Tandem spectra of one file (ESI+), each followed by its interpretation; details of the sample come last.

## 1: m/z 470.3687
470.3704 <210> (C23H52NO8+ precursor)
454.3429 <61>
453.3420 <528>
410.2203 <45>
261.2055 <55>
217.1797 <178> (C12H25O3+)
203.1641 <419> (C11H23O3+)
189.1489 <47> (C10H21O3+)
175.1330 <39>
161.1172 <47> (C8H17O3+)
159.1378 <709> (C9H19O2+)
147.1012 <37>
145.1222 <335> (C8H17O2+)
131.1067 <109> (C7H15O2+)
117.0910 <57> (C6H13O2+)
115.1120 <87> (C7H15O+)
103.0757 <424> (C5H11O2+)
101.0965 <552> (C6H13O+)
101.0602 <74> (C5H9O2+)
89.0602 <849> (C4H9O2+)
87.0810 <233> (C5H11O+)
87.0446 <70> (C4H7O2+)
83.0862 <146> (C6H11+)
73.0655 <39>
69.0705 <95> (C5H9+)
59.0500 <1000> (C3H7O+)
57.0707 <398> (C4H9+)
55.0551 <166> (C4H7+)
C23H52NO8+; most likely C23H48O8 as [M+NH4]+. No structure assigned. Observed at 2.3 min.
Chance of each structure for C23H48O8 [M+NH4]+: CCCCOCCCOCCOCCOCCOCCOCCOCCOCCCC (in silico) 8% | CCCCCOCCOCCOCCOCCOCCOCCOCCOCCCC 4% | none of these 88%

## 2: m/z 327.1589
327.1587 <78> (C20H23O4+ precursor)
206.0892 <44>
205.0858 <1000> (C12H13O3+ loss of C8H10O)
177.0904 <65>
177.0545 <222> (C10H9O3+ loss of C10H14O)
149.0596 <283> (C9H9O2+ loss of C11H14O2)
131.0492 <47> (C9H7O+ loss of C11H16O3)
121.0285 <125> (C7H5O2+)
C20H23O4+; most likely C20H22O4 as [M+H]+. No structure assigned. Class: Organooxygen compounds. Observed at 2.3 min.
Chance of each structure for C20H22O4 [M+H]+: CCOc1ccc(C(=O)CCC(=O)c2ccc(OCC)cc2)cc1 (in silico) 21% | none of these 79%

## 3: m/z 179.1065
179.1063 <1000> (C11H15O2+ precursor)
164.0391 <30>
161.1327 <22>
151.0752 <246> (C9H11O2+ loss of C2H4)
137.0957 <40> (C9H13O+ loss of C2H2O)
133.0650 <23> (C9H9O+ loss of C2H6O)
123.1163 <21> (C9H15+ loss of C2O2)
121.1011 <37> (C9H13+ loss of C2H2O2)
120.0807 <30>
119.0855 <34> (C9H11+ loss of C2H4O2)
109.0650 <23> (C7H9O+ loss of C4H6O)
105.0700 <31> (C8H9+ loss of C3H6O2)
95.0496 <34> (C6H7O+ loss of C5H8O)
93.0702 <20> (C7H9+ loss of C4H6O2)
92.0235 <37>
92.0188 <18>
64.8885 <14>
57.0343 <402> (C3H5O+ loss of C8H10O)
C11H15O2+; most likely C11H14O2 as [M+H]+. No structure assigned. Observed at 2.3 min.
Chance of each structure for C11H14O2 [M+H]+: 1-(4-ethoxyphenyl)propan-1-one, CCOc1ccc(C(=O)CC)cc1 6% | 5-phenylvaleric acid, O=C(O)CCCCc1ccccc1 4% | none of these 90%

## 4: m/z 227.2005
227.1998 <143> (C14H27O2+ precursor)
191.1795 <714> (C14H23+ loss of 2 H2O)
186.0579 <142>
167.1430 <71> (C11H19O+ loss of C3H8O)
151.1481 <962> (C11H19+ loss of C3H8O2)
149.1326 <452> (C11H17+ loss of C3H10O2)
139.1117 <82> (C9H15O+ loss of C5H12O)
135.1169 <441>
127.1121 <76> (C8H15O+ loss of C6H12O)
125.0961 <63> (C8H13O+ loss of C6H14O)
123.1171 <389> (C9H15+ loss of C5H12O2)
121.1014 <499> (C9H13+ loss of C5H14O2)
111.1172 <103> (C8H15+ loss of C6H12O2)
111.0807 <62> (C7H11O+ loss of C7H16O)
109.1015 <989> (C8H13+ loss of C6H14O2)
107.0859 <323> (C8H11+ loss of C6H16O2)
99.0810 <107> (C6H11O+ loss of C8H16O)
97.1018 <140> (C7H13+ loss of C7H14O2)
95.0860 <1000> (C7H11+ loss of C7H16O2)
93.0704 <133> (C7H9+ loss of C7H18O2)
90.9773 <75>
85.0654 <182> (C5H9O+ loss of C9H18O)
84.9602 <171>
83.0861 <336> (C6H11+ loss of C8H16O2)
81.0705 <233> (C6H9+ loss of C8H18O2)
69.0706 <692> (C5H9+ loss of C9H18O2)
67.0551 <107> (C5H7+ loss of C9H20O2)
57.0707 <63> (C4H9+ loss of C10H18O2)
C14H27O2+; most likely C14H26O2 as [M+H]+. No structure assigned. Observed at 2.3 min.

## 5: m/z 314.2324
314.2332 <1000> (C17H32NO4+ precursor)
296.3310 <666>
288.1617 <123>
279.2323 <150>
259.2810 <142>
255.1583 <122>
228.0735 <529>
195.1381 <167> (C12H19O2+ loss of C5H13NO2)
157.9623 <152>
149.0595 <934> (C9H9O2+ loss of C8H23NO2)
107.0856 <146> (C8H11+)
105.0338 <172> (C7H5O+)
92.0209 <300>
88.0766 <117> (C4H10NO+)
85.0289 <563> (C4H5O2+)
81.0705 <208> (C6H9+)
69.0704 <281> (C5H9+)
60.0816 <150> (C3H10N+)
58.0660 <123> (C3H8N+)
57.0707 <195> (C4H9+)
Level 3: CAR 10:1 | C17H31NO4 | [M+H]+. Observed at 2.3 min.

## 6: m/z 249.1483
249.1481 <46> (C15H21O3+ precursor)
175.1115 <133> (C12H15O+ loss of C3H6O2)
149.0596 <222> (C9H9O2+ loss of C6H12O)
135.0804 <170> (C9H11O+ loss of C6H10O2)
107.0495 <51> (C7H7O+ loss of C8H14O2)
85.0653 <1000> (C5H9O+ loss of C10H12O2)
Composition C15H21O3+; not identified further. Observed at 2.3 min.
Chance of each structure for C15H20O3 [M+H]+: 1-(4-ethoxyphenyl)-2-(1-methoxycyclobutyl)ethanone, CCOc1ccc(C(=O)CC2(OC)CCC2)cc1 8% | 1-(4-ethoxyphenyl)-2-(oxan-2-yl)ethanone, CCOc1ccc(C(=O)CC2CCCCO2)cc1 5% | none of these 87%

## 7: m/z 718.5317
718.5308 <272> (C35H76NO13+ precursor)
701.4993 <36>
205.1433 <32>
203.1641 <220> (C11H23O3+)
191.1279 <34>
189.1486 <115> (C10H21O3+)
159.1378 <207> (C9H19O2+)
147.1015 <83> (C7H15O3+)
145.1222 <310> (C8H17O2+)
133.0860 <112> (C6H13O3+)
131.1067 <111> (C7H15O2+)
117.0912 <37>
103.0758 <216> (C5H11O2+)
101.0965 <338> (C6H13O+)
101.0602 <80> (C5H9O2+)
89.0602 <1000> (C4H9O2+)
87.0810 <120> (C5H11O+)
87.0446 <93> (C4H7O2+)
83.0861 <86> (C6H11+)
73.0655 <46> (C4H9O+)
73.0291 <50> (C3H5O2+)
69.0706 <35>
59.0500 <447> (C3H7O+)
57.0707 <187> (C4H9+)
55.0551 <77> (C4H7+)
C35H76NO13+; most likely C35H72O13 as [M+NH4]+. No structure assigned. Observed at 2.3 min.

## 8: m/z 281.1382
281.1390 <31> (C15H21O5+ precursor)
147.0651 <82> (C6H11O4+ loss of C9H10O)
136.0838 <30>
135.0804 <1000> (C9H11O+ loss of C6H10O4)
133.0649 <647> (C9H9O+ loss of C6H12O4)
129.0546 <106> (C6H9O3+ loss of C9H12O2)
119.0857 <72> (C9H11+ loss of C6H10O5)
113.0599 <32>
111.0443 <99> (C6H7O2+ loss of C9H14O3)
107.0858 <538> (C8H11+ loss of C7H10O5)
105.0703 <37>
95.0496 <36>
91.0544 <37>
91.0394 <77> (C3H7O3+ loss of C12H14O2)
85.0289 <126> (C4H5O2+ loss of C11H16O3)
83.0497 <122> (C5H7O+ loss of C10H14O4)
81.0341 <40>
69.0342 <397> (C4H5O+)
61.0292 <85> (C2H5O2+)
57.0343 <92> (C3H5O+)
Composition C15H21O5+; not identified further. Observed at 2.3 min.

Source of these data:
Organism: Homo sapiens
Instrument: Q-Exactive MS
Study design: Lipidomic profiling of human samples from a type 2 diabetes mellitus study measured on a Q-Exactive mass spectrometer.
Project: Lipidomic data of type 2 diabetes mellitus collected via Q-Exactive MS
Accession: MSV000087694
